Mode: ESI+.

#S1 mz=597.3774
  81.070, 17 <C6H9+>
  95.086, 51 <C7H11+>
  107.086, 33 <C8H11+>
  109.101, 41 <C8H13+>
  119.086, 22 <C9H11+>
  121.101, 32 <C9H13+>
  123.117, 20 <C9H15+>
  133.101, 31 <C10H13+>
  135.117, 62
  139.111, 18
  147.117, 29 <C11H15+>
  149.132, 64
  159.117, 21 <C12H15+>
  161.132, 41
  163.148, 21 <C12H19+>
  173.132, 26 <C13H17+>
  175.148, 44
  177.164, 32
  187.148, 34 <C14H19+>
  189.164, 55
  201.164, 41
  203.179, 32
  213.164, 18 <C16H21+>
  215.179, 33 <C16H23+>
  219.174, 51 <C15H23O+>
  227.179, 24 <C17H23+>
  233.190, 19
  245.190, 100 <C17H25O+>
  255.211, 17 <C19H27+>
  271.205, 17
  273.220, 29
  285.220, 32
  421.346, 87 <C30H45O+>
  439.357, 18
  579.367, 24 <C36H51O6+ (loss of H2O)>
  597.377, 64 <C36H53O7+ (precursor)>
Assignment: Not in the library, but it fragments like a known compound (CC(=O)OCC1(C)C(OC(C)=O)CCC2(C)CC3CCC4C(=CC(=O)C5C(C)(C)C(OC(C)=O)CCC45C)CC3(C)CC21) offset by -2.0157 = -H2. That gives C36H52O7 ([M+H]+). The scaffold is a hypothesis. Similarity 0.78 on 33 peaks. It comes off at 424 s.

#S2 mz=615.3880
  95.086, 34 <C7H11+>
  107.086, 17 <C8H11+>
  109.101, 40 <C8H13+>
  119.086, 13 <C9H11+>
  121.101, 18 <C9H13+>
  133.102, 13 <C10H13+>
  135.117, 28
  139.112, 15 <C9H15O+>
  147.118, 14 <C11H15+>
  149.132, 37
  159.029, 40 <C6H7O5+>
  159.116, 18 <C12H15+>
  161.132, 33
  163.149, 14 <C12H19+>
  173.132, 23 <C13H17+>
  175.148, 40
  177.164, 21
  187.148, 21 <C14H19+>
  189.163, 29
  201.164, 36
  203.179, 29
  205.159, 15 <C14H21O+>
  215.179, 25 <C16H23+>
  217.196, 15 <C16H25+>
  219.174, 48 <C15H23O+>
  231.175, 15 <C16H23O+>
  233.189, 16 <C16H25O+>
  245.190, 56 <C17H25O+>
  259.204, 20
  271.205, 15 <C19H27O+>
  273.222, 19 <C19H29O+>
  285.222, 20 <C20H29O+>
  403.338, 13
  421.346, 100 <C30H45O+>
  439.357, 35 <C30H47O2+>
  597.375, 26
Assignment: Ion formula C36H55O8+; adduct and structure open. Confidence 0.97. It comes off at 425 s.

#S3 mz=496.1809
  55.055, 13 <C4H7+>
  83.050, 100 <C5H7O+>
  104.107, 17
  105.034, 46 <C7H5O+>
  184.073, 21 <C9H12O4+•>
  257.065, 7 <C11H13O7+>
  279.049, 5 <C13H11O7+>
Assignment: Ion C23H30NO11+, likely [M+NH4]+ of C23H26O11; structure open. Confidence 0.96. It comes off at 427 s.

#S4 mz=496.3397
  83.050, 5 <C5H7O+>
  86.097, 7 <C5H12N+>
  104.107, 88 <C5H14NO+>
  184.073, 100 <C5H15NO4P+>
  478.328, 10 <C24H49NO6P+ (loss of H2O)>
  496.339, 32 <C24H51NO7P+ (precursor)>
Assignment: lysophosphatidylcholine; LPC 16:0; C24H50NO7P; [M+H]+. The spectrum gives chain length, not branching or attachment site. It comes off at 434 s.

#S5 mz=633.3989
  95.086, 23 <C7H11+>
  109.101, 21 <C8H13+>
  111.081, 9 <C7H11O+>
  123.117, 10 <C9H15+>
  135.117, 22
  141.018, 94 <C6H5O4+>
  147.116, 10 <C11H15+>
  149.132, 18
  159.029, 18 <C6H7O5+>
  159.117, 10 <C12H15+>
  161.132, 14
  163.148, 12 <C12H19+>
  175.148, 19
  177.164, 18
  187.148, 13 <C14H19+>
  189.164, 12
  193.158, 10 <C13H21O+>
  201.164, 24
  203.179, 19
  205.158, 15 <C14H21O+>
  207.174, 10 <C14H23O+>
  215.179, 22 <C16H23+>
  217.195, 11 <C16H25+>
  219.174, 34 <C15H23O+>
  231.174, 10 <C16H23O+>
  233.189, 10
  245.190, 54 <C17H25O+>
  259.205, 12 <C18H27O+>
  271.205, 10 <C19H27O+>
  273.221, 21 <C19H29O+>
  285.221, 16 <C20H29O+>
  299.236, 10
  381.316, 19 <C27H41O+>
  409.348, 16 <C29H45O+>
  421.346, 83 <C30H45O+>
  439.357, 100 <C30H47O2+>
Assignment: Ion formula C36H57O9+; adduct and structure open. Confidence 0.94. It comes off at 436 s.

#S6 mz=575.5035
  55.055, 5 <C4H7+>
  57.071, 27 <C4H9+>
  67.055, 23 <C5H7+>
  69.071, 15 <C5H9+>
  71.086, 23 <C5H11+>
  79.055, 4 <C6H7+>
  81.070, 38 <C6H9+>
  83.086, 24 <C6H11+>
  85.102, 18 <C6H13+>
  91.055, 3 <C7H7+>
  93.070, 9 <C7H9+>
  95.086, 45 <C7H11+>
  97.102, 16 <C7H13+>
  107.086, 5 <C8H11+>
  109.101, 27 <C8H13+>
  111.117, 6 <C8H15+>
  119.085, 3 <C9H11+>
  121.101, 9 <C9H13+>
  123.117, 17 <C9H15+>
  127.039, 7 <C6H7O3+>
  133.101, 4 <C10H13+>
  135.117, 7
  137.133, 8 <C10H17+>
  147.117, 5 <C11H15+>
  149.132, 3
  151.148, 3 <C11H19+>
  153.018, 73 <C7H5O4+>
  161.132, 4
  163.148, 5 <C12H19+>
  175.148, 3
  239.237, 9 <C16H31O+>
  263.237, 11 <C18H31O+>
  575.503, 100 <C37H67O4+ (precursor)>
Assignment: Ion C37H67O4+, likely [M+H-H2O]+ of C37H68O5; structure open. Confidence 0.93. It comes off at 448 s.

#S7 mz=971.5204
  71.050, 8 <C4H7O+>
  85.029, 25 <C4H5O2+>
  95.086, 6 <C7H11+>
  109.101, 6 <C8H13+>
  111.044, 4 <C6H7O2+>
  129.055, 15 <C6H9O3+>
  141.018, 27 <C6H5O4+>
  147.065, 9 <C6H11O4+>
  149.132, 5
  159.029, 7 <C6H7O5+>
  163.060, 8 <C6H11O5+>
  163.148, 4 <C12H19+>
  175.148, 4
  177.163, 9
  189.164, 10
  191.179, 4 <C14H23+>
  201.163, 10
  203.179, 17
  207.174, 4 <C14H23O+>
  215.179, 6 <C16H23+>
  217.195, 12 <C16H25+>
  229.195, 6 <C17H25+>
  243.210, 6 <C18H27+>
  275.200, 5 <C18H27O2+>
  365.320, 7 <C27H41+>
  405.351, 28 <C30H45+>
  423.362, 100 <C30H47O+>
  451.356, 10 <C31H47O2+>
  469.367, 15 <C31H49O3+>
  581.383, 13 <C36H53O6+>
  599.390, 5
Assignment: Ion C49H79O19+, likely [M+H]+ of C49H78O19; structure open. Confidence 0.97. It comes off at 450 s.

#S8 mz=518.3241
  86.097, 7 <C5H12N+>
  104.107, 77 <C5H14NO+>
  184.073, 100 <C5H15NO4P+>
  500.313, 9 <C26H47NO6P+ (loss of H2O)>
  518.323, 25 <C26H49NO7P+ (precursor)>
Assignment: LPC 18:3, C26H48NO7P, [M+H]+; lysophosphatidylcholine by its class-specific fragments. Double-bond position and branching are not determined. It comes off at 459 s.

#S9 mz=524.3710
  86.097, 7 <C5H12N+>
  104.107, 80 <C5H14NO+>
  184.073, 100 <C5H15NO4P+>
  506.360, 11 <C26H53NO6P+ (loss of H2O)>
  524.370, 29 <C26H55NO7P+ (precursor)>
Assignment: lysophosphatidylcholine; LPC 18:0; C26H54NO7P; [M+H]+. It comes off at 463 s.

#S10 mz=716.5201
  57.071, 7 <C4H9+>
  67.055, 5 <C5H7+>
  71.086, 7 <C5H11+>
  81.070, 11 <C6H9+>
  83.086, 6 <C6H11+>
  85.102, 5 <C6H13+>
  89.060, 5
  95.086, 11 <C7H11+>
  109.101, 7 <C8H13+>
  123.117, 6 <C9H15+>
  239.236, 5 <C16H31O+>
  263.237, 4 <C18H31O+>
  575.503, 100 <C37H67O4+>
Assignment: [M+H]+ of PE 34:2, C39H74NO8P (rule-based lipid annotation). Only the total of carbons and double bonds is known. It comes off at 472 s.

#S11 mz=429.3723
  57.071, 11 <C4H9+>
  71.086, 11 <C5H11+>
  85.102, 7 <C6H13+>
  95.086, 4 <C7H11+>
  149.096, 7 <C10H13O+>
  163.111, 20 <C11H15O+>
  165.091, 100 <C10H13O2+>
  175.112, 6 <C12H15O+>
  177.091, 9 <C11H13O2+>
  191.106, 10 <C12H15O2+>
  205.122, 14 <C13H17O2+>
  219.138, 9 <C14H19O2+>
  233.154, 5 <C15H21O2+>
  429.372, 58 <C29H49O2+ (precursor)>
Assignment: Ion formula C29H49O2+; adduct and structure open. Likely class: Prenol lipids. Confidence 0.99. It comes off at 472 s.

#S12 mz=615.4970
  67.055, 10 <C5H7+>
  69.070, 8 <C5H9+>
  81.070, 18 <C6H9+>
  83.086, 8 <C6H11+>
  93.070, 9 <C7H9+>
  95.086, 22 <C7H11+>
  97.101, 6 <C7H13+>
  105.070, 6 <C8H9+>
  107.086, 10 <C8H11+>
  109.101, 16 <C8H13+>
  119.086, 10 <C9H11+>
  121.101, 16 <C9H13+>
  123.117, 11 <C9H15+>
  133.101, 10 <C10H13+>
  135.117, 15
  145.101, 7 <C11H13+>
  147.117, 11 <C11H15+>
  149.133, 8
  159.117, 9 <C12H15+>
  161.132, 8
  163.148, 7 <C12H19+>
  173.132, 9 <C13H17+>
  175.148, 6
  187.148, 5 <C14H19+>
  221.153, 14 <C14H21O2+>
  243.210, 5 <C18H27+>
  259.205, 8 <C18H27O+>
  261.221, 16 <C18H29O+>
  333.244, 5 <C21H33O3+>
  335.257, 15 <C21H35O3+>
  337.273, 22 <C21H37O3+>
  339.290, 8 <C21H39O3+>
  523.452, 9 <C36H59O2+ (loss of C3H8O3)>
  541.461, 7 <C36H61O3+ (loss of C3H6O2)>
  597.487, 17 <C39H65O4+ (loss of H2O)>
  615.499, 100 <C39H67O5+ (precursor)>
Assignment: Ion C39H67O5+, likely [M+H]+ of C39H66O5; structure open. Confidence 0.95. It comes off at 479 s.

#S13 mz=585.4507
  67.055, 10 <C5H7+>
  69.071, 5 <C5H9+>
  79.055, 5 <C6H7+>
  81.070, 18 <C6H9+>
  83.086, 5 <C6H11+>
  93.070, 9 <C7H9+>
  95.086, 17 <C7H11+>
  107.086, 9 <C8H11+>
  109.101, 15 <C8H13+>
  119.086, 7 <C9H11+>
  121.101, 13 <C9H13+>
  123.117, 10 <C9H15+>
  131.085, 5 <C10H11+>
  133.101, 13 <C10H13+>
  135.117, 13
  145.101, 7 <C11H13+>
  147.117, 12 <C11H15+>
  149.132, 8
  159.117, 8 <C12H15+>
  161.132, 7
  163.148, 5 <C12H19+>
  173.132, 8 <C13H17+>
  187.148, 6 <C14H19+>
  213.165, 6 <C16H21+>
  215.179, 9 <C16H23+>
  231.174, 6 <C16H23O+>
  233.190, 8 <C16H25O+>
  259.206, 6 <C18H27O+>
  261.221, 9 <C18H29O+>
  307.226, 14 <C19H31O3+>
  309.242, 7 <C19H33O3+>
  335.258, 11 <C21H35O3+>
  337.274, 6 <C21H37O3+>
  493.404, 10 <C34H53O2+ (loss of C3H8O3)>
  567.440, 13 <C37H59O4+ (loss of H2O)>
  585.451, 100 <C37H61O5+ (precursor)>
Assignment: Ion formula C37H61O5+; adduct and structure open. Confidence 0.96. It comes off at 484 s.

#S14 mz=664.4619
  57.071, 38 <C4H9+>
  87.044, 22 <C4H7O2+>
  89.060, 100 <C4H9O2+>
  121.065, 13 <C8H9O+>
  131.070, 10 <C6H11O3+>
  133.086, 87 <C6H13O3+>
  147.080, 9 <C10H11O+>
  165.091, 14 <C10H13O2+>
  175.097, 7 <C8H15O4+>
  177.112, 31 <C8H17O4+>
  191.106, 5 <C12H15O2+>
  209.117, 7 <C12H17O3+>
  221.138, 5 <C10H21O5+>
  233.190, 27
  259.206, 5
  277.216, 52 <C18H29O2+>
  321.242, 10 <C20H33O3+>
  495.264, 4
  496.269, 11
  535.309, 5
  552.331, 10
  608.394, 5
  647.436, 14 <C34H63O11+ (loss of NH3)>
  664.464, 13 <C34H66NO11+ (precursor)>
Assignment: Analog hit: Nonoxynol-9 | CCCCCCCCCc1ccc(OCCOCCOCCOCCOCCOCCOCCOCCOCCO)cc1 | [M+NH4]+ | delta +30.0106 | +CH2O. Formula C34H62O11, [M+NH4]+. The link is tentative. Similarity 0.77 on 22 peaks. It comes off at 488 s.

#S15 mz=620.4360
  57.071, 37 <C4H9+>
  87.045, 16 <C4H7O2+>
  89.060, 100 <C4H9O2+>
  121.065, 16 <C8H9O+>
  131.070, 8 <C6H11O3+>
  133.086, 87 <C6H13O3+>
  147.080, 9 <C10H11O+>
  165.091, 20 <C10H13O2+>
  175.097, 5 <C8H15O4+>
  177.112, 32 <C8H17O4+>
  191.107, 5 <C12H15O2+>
  209.117, 10 <C12H17O3+>
  221.138, 7 <C10H21O5+>
  233.190, 29 <C16H25O+>
  235.133, 4
  259.205, 5 <C18H27O+>
  277.216, 54 <C18H29O2+>
  321.242, 11 <C20H33O3+>
  491.285, 10 <C24H43O10+>
  603.409, 18 <C32H59O10+ (loss of NH3)>
  620.437, 12 <C32H62NO10+ (precursor)>
Assignment: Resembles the [M+NH4]+ spectrum of Nonoxynol-9 (CCCCCCCCCc1ccc(OCCOCCOCCOCCOCCOCCOCCOCCOCCO)cc1, m/z 634.4525); the precursor differs by -CH2. Formula C32H58O10, [M+NH4]+. Reads as one CH2 fewer (demethylated form or lower homolog). The formula is firmer than the structure. It comes off at 489 s.

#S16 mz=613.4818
  67.055, 13 <C5H7+>
  69.070, 7 <C5H9+>
  79.055, 5 <C6H7+>
  81.070, 23 <C6H9+>
  83.086, 6 <C6H11+>
  93.070, 6 <C7H9+>
  95.086, 24 <C7H11+>
  97.101, 5 <C7H13+>
  105.070, 6 <C8H9+>
  107.086, 9 <C8H11+>
  109.101, 19 <C8H13+>
  119.086, 9 <C9H11+>
  121.101, 16 <C9H13+>
  123.117, 11 <C9H15+>
  131.086, 5 <C10H11+>
  133.101, 9 <C10H13+>
  135.117, 13
  137.132, 4 <C10H17+>
  145.101, 6 <C11H13+>
  147.117, 11 <C11H15+>
  149.132, 9
  159.117, 12 <C12H15+>
  161.132, 12
  163.148, 5 <C12H19+>
  173.133, 10 <C13H17+>
  175.148, 6
  187.148, 6 <C14H19+>
  241.197, 5
  259.206, 14 <C18H27O+>
  261.221, 19 <C18H29O+>
  333.241, 10 <C21H33O3+>
  335.258, 28 <C21H35O3+>
  337.274, 17 <C21H37O3+>
  521.434, 9 <C36H57O2+ (loss of C3H8O3)>
  595.471, 15 <C39H63O4+ (loss of H2O)>
  613.482, 100 <C39H65O5+ (precursor)>
Assignment: Ion formula C39H65O5+; adduct and structure open. Likely class: Glycerolipids. Confidence 1.00. It comes off at 489 s.

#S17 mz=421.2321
  146.982, 19 <C2H5NaO4P+>
  203.044, 5 <C6H13NaO4P+>
  221.055, 7 <C6H15NaO5P+>
  321.143, 28 <C12H27NaO6P+>
  421.232, 100 <C18H39NaO7P+ (precursor)>
Assignment: Ion C18H39NaO7P+, likely [M+Na]+ of C18H39O7P; structure open. Confidence 1.00. It comes off at 492 s.
Candidates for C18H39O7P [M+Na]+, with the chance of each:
Tri(butoxyethyl)phosphate, CCCCOCCOP(=O)(OCCOCCCC)OCCOCCCC 17%
something else 83%

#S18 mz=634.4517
  57.071, 12 <C4H9+ (piece *CCCC)>
  71.086, 31 <C5H11+ (piece *CCCCC)>
  85.102, 19 <C6H13+ (piece *CCCCCC)>
  87.044, 18 <C4H7O2+>
  89.060, 100 <C4H9O2+ (piece *CCOCCO)>
  121.065, 12 <C8H9O+>
  131.070, 9 <C6H11O3+>
  133.086, 88 <C6H13O3+ (piece *CCOCCOCCO)>
  147.080, 8 <C10H11O+>
  165.091, 17 <C10H13O2+>
  175.097, 4 <C8H15O4+>
  177.112, 28 <C8H17O4+ (piece *CCOCCOCCOCCO)>
  191.106, 5 <C12H15O2+>
  209.117, 8 <C12H17O3+>
  221.138, 6 <C10H21O5+ (piece *CCOCCOCCOCCOCCO)>
  247.205, 28 <C17H27O+ (piece *CCOc1ccc(CCCCCCCCC)cc1)>
  273.221, 5 <C19H29O+>
  291.231, 48 <C19H31O2+ (piece *CCOCCOc1ccc(CCCCCCCCC)cc1)>
  335.257, 8 <C21H35O3+ (piece *CCOCCOCCOc1ccc(CCCCCCCCC)cc1)>
  491.285, 6 <C24H43O10+ (piece *c1ccc(OCCOCCOCCOCCOCCOCCOCCOCCOCCO)cc1)>
  617.425, 12 <C33H61O10+ (loss of NH3)>
  634.453, 6 <C33H64NO10+ (precursor)>
Assignment: [M+NH4]+ of Nonoxynol-9 (C33H60O10); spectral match. CCCCCCCCCc1ccc(OCCOCCOCCOCCOCCOCCOCCOCCOCCO)cc1. It comes off at 508 s.

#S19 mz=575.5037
  55.055, 6 <C4H7+>
  57.071, 31 <C4H9+>
  67.055, 26 <C5H7+>
  69.070, 18 <C5H9+>
  71.086, 28 <C5H11+>
  79.055, 4 <C6H7+>
  81.070, 41 <C6H9+>
  83.086, 26 <C6H11+>
  85.102, 20 <C6H13+>
  91.055, 5 <C7H7+>
  93.070, 9 <C7H9+>
  95.086, 45 <C7H11+>
  97.101, 13 <C7H13+>
  99.117, 2 <C7H15+>
  105.070, 3 <C8H9+>
  107.086, 7 <C8H11+>
  109.101, 29 <C8H13+>
  111.117, 3 <C8H15+>
  119.086, 4 <C9H11+>
  121.101, 8 <C9H13+>
  123.117, 22 <C9H15+>
  127.039, 3 <C6H7O3+>
  133.101, 5 <C10H13+>
  135.117, 6
  137.132, 9 <C10H17+>
  147.117, 4 <C11H15+>
  149.132, 3
  151.148, 4 <C11H19+>
  153.018, 22 <C7H5O4+>
  161.132, 4
  163.148, 3 <C12H19+>
  175.148, 3
  239.237, 10 <C16H31O+>
  245.226, 3 <C18H29+>
  263.238, 10 <C18H31O+>
  575.503, 100 <C37H67O4+ (precursor)>
Assignment: Ion C37H67O4+, likely [M+H-H2O]+ of C37H68O5; structure open. Confidence 0.95. It comes off at 510 s.

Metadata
Organism listed for the study: Viridiplantae
Mass spectrometer: Orbitrap Fusion
Study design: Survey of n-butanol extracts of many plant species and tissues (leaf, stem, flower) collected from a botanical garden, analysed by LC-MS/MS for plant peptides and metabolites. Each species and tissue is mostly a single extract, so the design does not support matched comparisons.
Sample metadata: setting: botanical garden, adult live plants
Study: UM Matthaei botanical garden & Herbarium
